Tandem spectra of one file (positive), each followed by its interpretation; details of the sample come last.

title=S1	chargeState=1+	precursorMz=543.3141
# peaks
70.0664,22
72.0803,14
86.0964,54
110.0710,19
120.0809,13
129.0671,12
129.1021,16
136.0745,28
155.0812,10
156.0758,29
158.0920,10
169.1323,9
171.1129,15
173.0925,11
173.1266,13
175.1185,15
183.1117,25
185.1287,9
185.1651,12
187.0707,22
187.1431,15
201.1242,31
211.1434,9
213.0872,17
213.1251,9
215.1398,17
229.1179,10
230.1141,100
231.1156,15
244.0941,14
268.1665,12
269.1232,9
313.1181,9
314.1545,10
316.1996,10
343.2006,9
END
Ion C24H43N6O8+, likely [M+H]+ of C24H42N6O8; structure open. Estimated probability 0.93. Elutes at 181 s.
Peak assignments: 70.0664 C4H8N+ | 72.0803 C4H10N+ | 86.0964 C5H12N+ | 110.0710 C5H8N3+ | 129.1021 C6H13N2O+ | 136.0745 C8H10NO+ | 155.0812 C7H11N2O2+ | 156.0758 C6H10N3O2+ | 158.0920 C6H12N3O2+ | 169.1323 C9H17N2O+ | 171.1129 C8H15N2O2+ | 173.0925 C7H13N2O3+ | 175.1185 C6H15N4O2+ | 183.1117 C9H15N2O2+ | 185.1287 C9H17N2O2+ | 185.1651 C10H21N2O+ | 187.1431 C9H19N2O2+ | 201.1242 C9H17N2O3+ | 211.1434 C11H19N2O2+ | 215.1398 C10H19N2O3+ | 314.1545 C10H24N3O8+

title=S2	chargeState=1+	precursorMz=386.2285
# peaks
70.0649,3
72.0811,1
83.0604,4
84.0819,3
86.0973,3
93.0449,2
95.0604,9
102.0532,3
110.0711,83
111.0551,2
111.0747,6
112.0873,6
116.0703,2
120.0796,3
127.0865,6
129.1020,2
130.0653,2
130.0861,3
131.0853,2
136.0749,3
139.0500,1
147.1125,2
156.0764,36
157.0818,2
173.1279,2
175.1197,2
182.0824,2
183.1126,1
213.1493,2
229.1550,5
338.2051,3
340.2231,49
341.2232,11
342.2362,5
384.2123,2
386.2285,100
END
Level 3: related to the [M+H]+ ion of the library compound, CCCCCC(C)NC(Cc1cnc[nH]1)C(=O)O, with +C5H8O4 (+132.0423 Da). Ion C18H32N3O6+, neutral C18H31N3O6. Treat the relationship as a lead only. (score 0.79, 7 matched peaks). Elutes at 154 s.
Peak assignments: 83.0604 C4H7N2+ | 93.0449 C5H5N2+ | 95.0604 C5H7N2+ | 110.0711 C5H8N3+ | 112.0873 C5H10N3+ | 156.0764 C6H10N3O2+ | 340.2231 C17H30N3O4+ (CH2O2 lost) | 342.2362 C17H32N3O4+ (CO2 lost) | 386.2285 precursor

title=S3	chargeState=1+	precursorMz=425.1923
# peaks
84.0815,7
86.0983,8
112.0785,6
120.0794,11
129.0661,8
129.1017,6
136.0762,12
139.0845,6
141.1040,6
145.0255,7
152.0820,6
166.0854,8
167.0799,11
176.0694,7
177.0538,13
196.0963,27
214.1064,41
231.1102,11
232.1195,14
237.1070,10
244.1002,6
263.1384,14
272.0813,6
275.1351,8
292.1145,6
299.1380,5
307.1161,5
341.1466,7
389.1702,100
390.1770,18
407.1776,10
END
Ion C20H29N2O8+, likely [M+H]+ of C20H28N2O8; structure open. Likely class: Carboxylic acids and derivatives. Estimated probability 0.93. Elutes at 120 s.
Peak assignments: 84.0815 C5H10N+ | 129.0661 C5H9N2O2+ | 129.1017 C6H13N2O+ | 136.0762 C8H10NO+ | 166.0854 C9H12NO2+ | 167.0799 C8H11N2O2+ | 176.0694 C10H10NO2+ | 177.0538 C10H9O3+ | 196.0963 C10H14NO3+ | 214.1064 C10H16NO4+ | 231.1102 C13H15N2O2+ | 237.1070 C8H17N2O6+ | 244.1002 C7H18NO8+ | 263.1384 C14H19N2O3+ | 299.1380 C17H19N2O3+ | 307.1161 C16H19O6+ | 341.1466 C19H21N2O4+ (CH8O4 lost) | 389.1702 C20H25N2O6+ (2 H2O lost) | 407.1776 C20H27N2O7+ (H2O lost)
Possible structures for C20H28N2O8 [M+H]+ (probability): 0.18 O=C(O)C(Cc1ccccc1)NC(=O)C1CCCN1CC(=O)C(O)C(O)C(O)CO (in silico) | 0.06 O=C(O)C(Cc1ccccc1)NC(=O)C1CCCN1CC1(O)OC(CO)C(O)C1O (in silico) | 0.76 something else

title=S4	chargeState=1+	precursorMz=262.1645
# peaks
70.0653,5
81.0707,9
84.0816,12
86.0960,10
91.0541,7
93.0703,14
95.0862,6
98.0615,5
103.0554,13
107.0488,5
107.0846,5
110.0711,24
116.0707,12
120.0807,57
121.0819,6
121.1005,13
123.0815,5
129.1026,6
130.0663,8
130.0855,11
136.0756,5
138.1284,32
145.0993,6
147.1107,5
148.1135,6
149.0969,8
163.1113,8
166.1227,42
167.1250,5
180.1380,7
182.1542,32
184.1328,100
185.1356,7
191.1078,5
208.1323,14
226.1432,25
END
Ion C12H24NO5+, likely [M+H]+ of C12H23NO5; structure open. Estimated probability 0.98. Elutes at 168 s.
Peak assignments: 70.0653 C4H8N+ | 81.0707 C6H9+ | 84.0816 C5H10N+ | 86.0960 C5H12N+ | 91.0541 C7H7+ | 93.0703 C7H9+ | 95.0862 C7H11+ | 103.0554 C8H7+ | 107.0488 C7H7O+ | 107.0846 C8H11+ | 116.0707 C5H10NO2+ | 121.1005 C9H13+ | 123.0815 C8H11O+ | 130.0855 C6H12NO2+ | 136.0756 C8H10NO+ | 138.1284 C9H16N+ | 145.0993 C11H13+ | 149.0969 C10H13O+ | 163.1113 C11H15O+ (CH9NO4 lost) | 166.1227 C10H16NO+ (C2H8O4 lost) | 180.1380 C11H18NO+ (CH6O4 lost) | 182.1542 C11H20NO+ (CH4O4 lost) | 184.1328 C10H18NO2+ (C2H6O3 lost) | 191.1078 C12H15O2+ (H9NO3 lost) | 208.1323 C12H18NO2+ (3 H2O lost) | 226.1432 C12H20NO3+ (2 H2O lost)

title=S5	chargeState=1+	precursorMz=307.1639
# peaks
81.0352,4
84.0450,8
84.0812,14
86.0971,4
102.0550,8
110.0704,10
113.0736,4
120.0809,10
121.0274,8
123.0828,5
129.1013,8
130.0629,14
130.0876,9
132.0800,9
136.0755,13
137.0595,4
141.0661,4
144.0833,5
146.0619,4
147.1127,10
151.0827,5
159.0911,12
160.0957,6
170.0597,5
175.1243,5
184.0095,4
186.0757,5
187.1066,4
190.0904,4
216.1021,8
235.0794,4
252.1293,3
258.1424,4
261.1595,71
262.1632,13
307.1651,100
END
Best ion formula, uncertain: C16H23N2O4+. Estimated probability 0.54. Elutes at 61 s.
Peak assignments: 84.0450 C4H6NO+ | 84.0812 C5H10N+ | 86.0971 C5H12N+ | 102.0550 C4H8NO2+ | 121.0274 C7H5O2+ | 129.1013 C6H13N2O+ | 132.0800 C9H10N+ | 136.0755 C8H10NO+ | 137.0595 C8H9O2+ | 141.0661 C6H9N2O2+ | 147.1127 C6H15N2O2+ | 159.0911 C10H11N2+ | 186.0757 C8H12NO4+ | 187.1066 C8H15N2O3+ | 216.1021 C13H14NO2+ (C3H9NO2 lost) | 261.1595 C15H21N2O2+ (CH2O2 lost) | 307.1651 precursor

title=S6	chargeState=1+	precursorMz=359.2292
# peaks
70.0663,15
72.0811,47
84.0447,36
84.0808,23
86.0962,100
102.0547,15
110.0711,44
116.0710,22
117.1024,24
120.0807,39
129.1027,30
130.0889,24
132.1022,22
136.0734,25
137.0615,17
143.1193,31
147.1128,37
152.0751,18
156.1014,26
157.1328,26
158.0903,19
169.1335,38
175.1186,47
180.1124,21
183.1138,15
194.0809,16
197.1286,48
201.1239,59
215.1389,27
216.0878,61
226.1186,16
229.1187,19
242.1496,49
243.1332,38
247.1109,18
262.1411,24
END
Ion C16H31N4O5+, likely [M+H]+ of C16H30N4O5; structure open. Estimated probability 0.92. Elutes at 175 s.
Peak assignments: 70.0663 C4H8N+ | 72.0811 C4H10N+ | 84.0447 C4H6NO+ | 84.0808 C5H10N+ | 86.0962 C5H12N+ | 102.0547 C4H8NO2+ | 110.0711 C5H8N3+ | 116.0710 C5H10NO2+ | 117.1024 C5H13N2O+ | 129.1027 C6H13N2O+ | 132.1022 C6H14NO2+ | 147.1128 C6H15N2O2+ | 156.1014 C8H14NO2+ | 157.1328 C8H17N2O+ | 158.0903 C6H12N3O2+ | 169.1335 C9H17N2O+ | 175.1186 C6H15N4O2+ | 180.1124 C9H14N3O+ | 183.1138 C9H15N2O2+ | 194.0809 C10H12NO3+ | 197.1286 C10H17N2O2+ | 201.1239 C9H17N2O3+ | 215.1389 C10H19N2O3+ | 216.0878 C9H14NO5+ | 226.1186 C10H16N3O3+ | 229.1187 C10H17N2O4+ | 242.1496 C11H20N3O3+ | 243.1332 C11H19N2O4+

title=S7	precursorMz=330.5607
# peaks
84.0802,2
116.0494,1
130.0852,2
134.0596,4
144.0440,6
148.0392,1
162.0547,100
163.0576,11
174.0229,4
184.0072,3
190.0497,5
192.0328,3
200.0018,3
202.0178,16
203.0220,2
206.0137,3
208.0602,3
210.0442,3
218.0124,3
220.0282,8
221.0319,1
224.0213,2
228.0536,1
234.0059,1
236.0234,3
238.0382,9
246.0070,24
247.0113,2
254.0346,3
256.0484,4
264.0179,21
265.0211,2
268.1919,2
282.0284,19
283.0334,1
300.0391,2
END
No confident match or formula. Elutes at 140 s.

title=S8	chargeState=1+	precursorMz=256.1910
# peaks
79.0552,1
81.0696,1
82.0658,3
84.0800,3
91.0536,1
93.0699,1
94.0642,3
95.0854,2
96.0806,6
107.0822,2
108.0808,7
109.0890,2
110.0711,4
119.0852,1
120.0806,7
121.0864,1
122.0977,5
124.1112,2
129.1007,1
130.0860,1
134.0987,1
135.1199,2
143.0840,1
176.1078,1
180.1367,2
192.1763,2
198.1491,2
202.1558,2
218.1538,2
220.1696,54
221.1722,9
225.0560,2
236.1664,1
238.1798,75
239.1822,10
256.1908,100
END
Ion C14H26NO3+, likely [M+H]+ of C14H25NO3; structure open. Estimated probability 0.92. Elutes at 167 s.
Peak assignments: 82.0658 C5H8N+ | 84.0800 C5H10N+ | 94.0642 C6H8N+ | 96.0806 C6H10N+ | 108.0808 C7H10N+ | 220.1696 C14H22NO+ (2 H2O lost) | 238.1798 C14H24NO2+ (H2O lost) | 256.1908 precursor

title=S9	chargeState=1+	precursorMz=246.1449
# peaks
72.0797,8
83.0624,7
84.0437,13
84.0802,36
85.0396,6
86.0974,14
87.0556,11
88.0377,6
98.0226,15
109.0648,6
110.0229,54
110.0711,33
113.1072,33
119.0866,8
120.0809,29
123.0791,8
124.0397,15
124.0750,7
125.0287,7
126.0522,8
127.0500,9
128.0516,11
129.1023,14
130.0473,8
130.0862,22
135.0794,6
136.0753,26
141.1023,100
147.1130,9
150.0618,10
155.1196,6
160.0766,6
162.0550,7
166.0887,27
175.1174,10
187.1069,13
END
Ion C10H20N3O4+, likely [M+H]+ of C10H19N3O4; structure open. Estimated probability 0.95. Elutes at 44 s.
Peak assignments: 72.0797 C4H10N+ | 84.0437 C4H6NO+ | 84.0802 C5H10N+ | 85.0396 C3H5N2O+ | 86.0974 C5H12N+ | 87.0556 C3H7N2O+ | 88.0377 C3H6NO2+ | 98.0226 C4H4NO2+ | 109.0648 C7H9O+ | 110.0229 C5H4NO2+ | 110.0711 C5H8N3+ | 113.1072 C6H13N2+ | 119.0866 C9H11+ | 123.0791 C8H11O+ | 124.0397 C6H6NO2+ | 124.0750 C7H10NO+ | 127.0500 C5H7N2O2+ | 129.1023 C6H13N2O+ | 130.0862 C6H12NO2+ | 135.0794 C9H11O+ | 136.0753 C8H10NO+ | 141.1023 C7H13N2O+ | 147.1130 C6H15N2O2+ (C4H5NO2 lost) | 187.1069 C8H15N2O3+ (C2H5NO lost)
Possible structures for C10H19N3O4 [M+H]+ (probability): 0.44 Asn-Leu, CC(C)CC(NC(=O)C(N)CC(N)=O)C(=O)O | 0.56 something else

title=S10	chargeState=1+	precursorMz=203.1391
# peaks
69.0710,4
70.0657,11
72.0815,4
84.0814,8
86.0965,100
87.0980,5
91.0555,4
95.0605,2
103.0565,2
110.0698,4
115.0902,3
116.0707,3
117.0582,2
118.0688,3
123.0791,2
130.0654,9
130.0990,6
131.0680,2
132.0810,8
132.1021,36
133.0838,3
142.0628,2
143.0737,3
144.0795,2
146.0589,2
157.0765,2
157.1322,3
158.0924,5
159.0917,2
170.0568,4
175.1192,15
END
The ion is C9H19N2O3+. Likely class: Carboxylic acids and derivatives. Estimated probability 1.00. Elutes at 46 s.
Peak assignments: 69.0710 C5H9+ | 70.0657 C4H8N+ | 84.0814 C5H10N+ | 86.0965 C5H12N+ | 132.0810 C9H10N+ (H9NO3 lost) | 132.1021 C6H14NO2+ (C3H5NO lost)
Possible structures for C9H18N2O3 [M+H]+ (probability): 0.12 Ala-Ile, CCC(C)C(NC(=O)C(C)N)C(=O)O | 0.06 Ala-Leu, CC(C)CC(NC(=O)C(C)N)C(=O)O | 0.82 something else

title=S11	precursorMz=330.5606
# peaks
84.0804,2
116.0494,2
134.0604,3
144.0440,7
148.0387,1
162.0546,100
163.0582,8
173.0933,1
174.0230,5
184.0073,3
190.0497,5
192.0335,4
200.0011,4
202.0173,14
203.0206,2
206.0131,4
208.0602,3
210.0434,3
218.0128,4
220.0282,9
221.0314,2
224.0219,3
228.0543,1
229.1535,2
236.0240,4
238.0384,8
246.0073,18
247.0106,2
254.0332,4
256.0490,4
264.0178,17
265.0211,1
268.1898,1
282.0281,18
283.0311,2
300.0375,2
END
No confident match or formula. Elutes at 141 s.

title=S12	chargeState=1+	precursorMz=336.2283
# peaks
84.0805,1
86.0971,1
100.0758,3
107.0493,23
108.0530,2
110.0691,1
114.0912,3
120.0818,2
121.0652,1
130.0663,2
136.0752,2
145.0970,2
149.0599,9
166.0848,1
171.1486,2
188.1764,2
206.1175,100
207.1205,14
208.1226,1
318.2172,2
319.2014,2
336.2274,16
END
Ion C18H30N3O3+, likely [M+H]+ of C18H29N3O3; structure open. Likely class: Phenols. Estimated probability 0.99. Elutes at 144 s.
Peak assignments: 107.0493 C7H7O+ | 149.0599 C9H9O2+ | 206.1175 C12H16NO2+ | 336.2274 precursor
Possible structures for C18H29N3O3 [M+H]+ (probability): 0.22 CC(=O)NCCCCNCCCNC(=O)CCc1ccc(O)cc1 (in silico) | 0.78 something else

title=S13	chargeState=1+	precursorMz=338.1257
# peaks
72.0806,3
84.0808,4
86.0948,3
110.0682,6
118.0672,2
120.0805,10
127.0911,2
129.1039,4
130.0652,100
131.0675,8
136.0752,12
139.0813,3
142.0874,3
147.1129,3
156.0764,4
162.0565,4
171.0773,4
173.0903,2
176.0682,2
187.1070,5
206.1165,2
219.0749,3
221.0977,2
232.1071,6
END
Ion C16H20NO7+, likely [M+H]+ of C16H19NO7; structure open. Estimated probability 0.95. Elutes at 95 s.
Peak assignments: 130.0652 C9H8N+ | 136.0752 C8H10NO+
Possible structures for C16H19NO7 [M+H]+ (probability): 0.27 1-DL-(Indole-3-acetyl)-myo-inositol, O=C(Cc1c[nH]c2ccccc12)OC1C(O)C(O)C(O)C(O)C1O | 0.11 Iaa-glucose, O=C(Cc1c[nH]c2ccccc12)OC1OC(CO)C(O)C(O)C1O | 0.62 something else

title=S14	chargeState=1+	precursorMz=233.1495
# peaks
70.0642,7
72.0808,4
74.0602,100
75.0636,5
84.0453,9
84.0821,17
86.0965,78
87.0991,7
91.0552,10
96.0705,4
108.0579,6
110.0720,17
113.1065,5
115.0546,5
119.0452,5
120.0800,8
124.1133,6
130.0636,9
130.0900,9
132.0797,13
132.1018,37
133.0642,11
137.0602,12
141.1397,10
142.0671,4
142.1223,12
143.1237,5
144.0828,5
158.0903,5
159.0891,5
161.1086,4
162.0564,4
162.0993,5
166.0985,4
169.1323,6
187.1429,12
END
Ion C10H21N2O4+, likely [M+H]+ of C10H20N2O4; structure open. Likely class: Carboxylic acids and derivatives. Estimated probability 0.95. Elutes at 48 s.
Peak assignments: 70.0642 C4H8N+ | 74.0602 C3H8NO+ | 84.0453 C4H6NO+ | 86.0965 C5H12N+ | 91.0552 C7H7+ | 113.1065 C6H13N2+ | 115.0546 C9H7+ | 119.0452 C3H7N2O3+ | 130.0636 C9H8N+ | 132.0797 C9H10N+ | 132.1018 C6H14NO2+ | 133.0642 C9H9O+ | 137.0602 C8H9O2+ (C2H12N2O2 lost) | 142.1223 C8H16NO+ (C2H5NO3 lost) | 169.1323 C9H17N2O+ (CH2O2 + H2O lost) | 187.1429 C9H19N2O2+ (CH2O2 lost)
Possible structures for C10H20N2O4 [M+H]+ (probability): 0.18 Thr-Ile, CCC(C)C(NC(=O)C(N)C(C)O)C(=O)O | 0.06 Threonylleucine, CC(C)CC(NC(=O)C(N)C(C)O)C(=O)O | 0.76 something else

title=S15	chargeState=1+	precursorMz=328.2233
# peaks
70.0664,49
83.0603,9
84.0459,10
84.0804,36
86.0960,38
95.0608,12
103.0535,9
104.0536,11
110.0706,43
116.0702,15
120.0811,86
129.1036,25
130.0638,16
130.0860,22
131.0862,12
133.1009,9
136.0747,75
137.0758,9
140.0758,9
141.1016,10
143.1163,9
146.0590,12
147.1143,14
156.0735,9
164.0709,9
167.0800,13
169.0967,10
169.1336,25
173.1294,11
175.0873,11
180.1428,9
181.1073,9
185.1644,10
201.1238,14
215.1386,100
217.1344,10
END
Ion C16H30N3O4+, likely [M+H]+ of C16H29N3O4; structure open. Estimated probability 0.90. Elutes at 179 s.
Peak assignments: 70.0664 C4H8N+ | 83.0603 C4H7N2+ | 84.0804 C5H10N+ | 86.0960 C5H12N+ | 95.0608 C5H7N2+ | 103.0535 C8H7+ | 110.0706 C5H8N3+ | 116.0702 C5H10NO2+ | 130.0638 C9H8N+ | 130.0860 C6H12NO2+ | 131.0862 C10H11+ | 133.1009 C10H13+ | 136.0747 C8H10NO+ | 141.1016 C7H13N2O+ | 143.1163 C7H15N2O+ | 146.0590 C9H8NO+ | 164.0709 C9H10NO2+ | 167.0800 C8H11N2O2+ | 169.0967 C8H13N2O2+ | 169.1336 C9H17N2O+ | 173.1294 C8H17N2O2+ | 175.0873 C10H11N2O+ | 185.1644 C10H21N2O+ | 201.1238 C9H17N2O3+ | 215.1386 C10H19N2O3+ | 217.1344 C13H17N2O+

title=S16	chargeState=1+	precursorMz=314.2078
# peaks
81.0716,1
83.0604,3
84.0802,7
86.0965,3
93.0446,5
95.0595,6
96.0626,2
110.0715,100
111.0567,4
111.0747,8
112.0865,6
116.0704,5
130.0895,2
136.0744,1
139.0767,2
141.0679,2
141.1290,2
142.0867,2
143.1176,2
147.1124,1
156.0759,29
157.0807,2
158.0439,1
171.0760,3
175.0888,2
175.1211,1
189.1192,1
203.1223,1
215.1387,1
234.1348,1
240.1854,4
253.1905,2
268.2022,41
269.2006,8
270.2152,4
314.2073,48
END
Level 3: related to the [M+H]+ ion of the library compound, CCCCCCCCC(=O)NC(Cc1c[nH]cn1)C(=O)O, with +H2O (+18.0106 Da). Ion formula C15H28N3O4+. Likely change: water added: a hydrated form, or a less dehydrated ion of the same compound. The link is tentative. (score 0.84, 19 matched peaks). Elutes at 96 s.
Peak assignments: 83.0604 C4H7N2+ | 84.0802 C5H10N+ | 86.0965 C5H12N+ | 93.0446 C5H5N2+ | 95.0595 C5H7N2+ | 110.0715 C5H8N3+ | 112.0865 C5H10N3+ | 116.0704 C5H10NO2+ | 136.0744 C8H10NO+ | 147.1124 C6H15N2O2+ | 156.0759 C6H10N3O2+ | 253.1905 C14H25N2O2+ (CH3NO2 lost) | 268.2022 C14H26N3O2+ (CH2O2 lost) | 270.2152 C14H28N3O2+ (CO2 lost) | 314.2073 precursor

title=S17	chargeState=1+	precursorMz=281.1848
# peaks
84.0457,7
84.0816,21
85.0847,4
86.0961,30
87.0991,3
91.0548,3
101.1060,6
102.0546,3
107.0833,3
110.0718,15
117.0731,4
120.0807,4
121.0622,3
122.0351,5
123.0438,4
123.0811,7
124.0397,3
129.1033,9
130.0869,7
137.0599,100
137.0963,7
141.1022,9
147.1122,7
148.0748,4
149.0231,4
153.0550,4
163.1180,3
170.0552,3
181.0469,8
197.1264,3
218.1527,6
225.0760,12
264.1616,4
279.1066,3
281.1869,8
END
Ion C15H25N2O3+, likely [M+H]+ of C15H24N2O3; structure open. Estimated probability 0.89. Elutes at 134 s.
Peak assignments: 84.0816 C5H10N+ | 86.0961 C5H12N+ | 101.1060 C5H13N2+ | 123.0811 C8H11O+ | 129.1033 C6H13N2O+ | 130.0869 C6H12NO2+ | 137.0599 C8H9O2+ | 137.0963 C9H13O+ | 141.1022 C7H13N2O+ | 147.1122 C6H15N2O2+ | 218.1527 C14H20NO+ (CH5NO2 lost) | 281.1869 precursor

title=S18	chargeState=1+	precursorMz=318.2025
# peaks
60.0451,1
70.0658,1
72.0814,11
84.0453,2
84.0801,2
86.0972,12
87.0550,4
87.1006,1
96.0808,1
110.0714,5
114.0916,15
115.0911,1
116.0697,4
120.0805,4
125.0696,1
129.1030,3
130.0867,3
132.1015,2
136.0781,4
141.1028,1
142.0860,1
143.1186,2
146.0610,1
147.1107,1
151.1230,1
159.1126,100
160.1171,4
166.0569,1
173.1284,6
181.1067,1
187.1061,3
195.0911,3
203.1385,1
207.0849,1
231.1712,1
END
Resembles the [M+H]+ spectrum of ValylIsoleucine (CCC(C)C(NC(=O)C(N)C(C)C)C(=O)O, m/z 231.1703); the precursor differs by +C3H5NO2. Likely C14H27N3O5, observed as [M+H]+. The link is tentative. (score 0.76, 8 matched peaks). Elutes at 163 s.
Peak assignments: 70.0658 C4H8N+ | 72.0814 C4H10N+ | 84.0801 C5H10N+ | 86.0972 C5H12N+ | 116.0697 C5H10NO2+ | 129.1030 C6H13N2O+ | 132.1015 C6H14NO2+ | 142.0860 C7H12NO2+ | 159.1126 C7H15N2O2+ | 173.1284 C8H17N2O2+ | 231.1712 C11H23N2O3+ (C3H5NO2 lost)

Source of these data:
Source: Mus musculus
Mass spectrometer: maXis
Preparation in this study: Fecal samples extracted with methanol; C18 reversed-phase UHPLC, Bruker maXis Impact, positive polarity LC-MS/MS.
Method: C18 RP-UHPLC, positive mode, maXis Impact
Material: feces
Extract: methanol
Data set: SEED Mouse Fecal
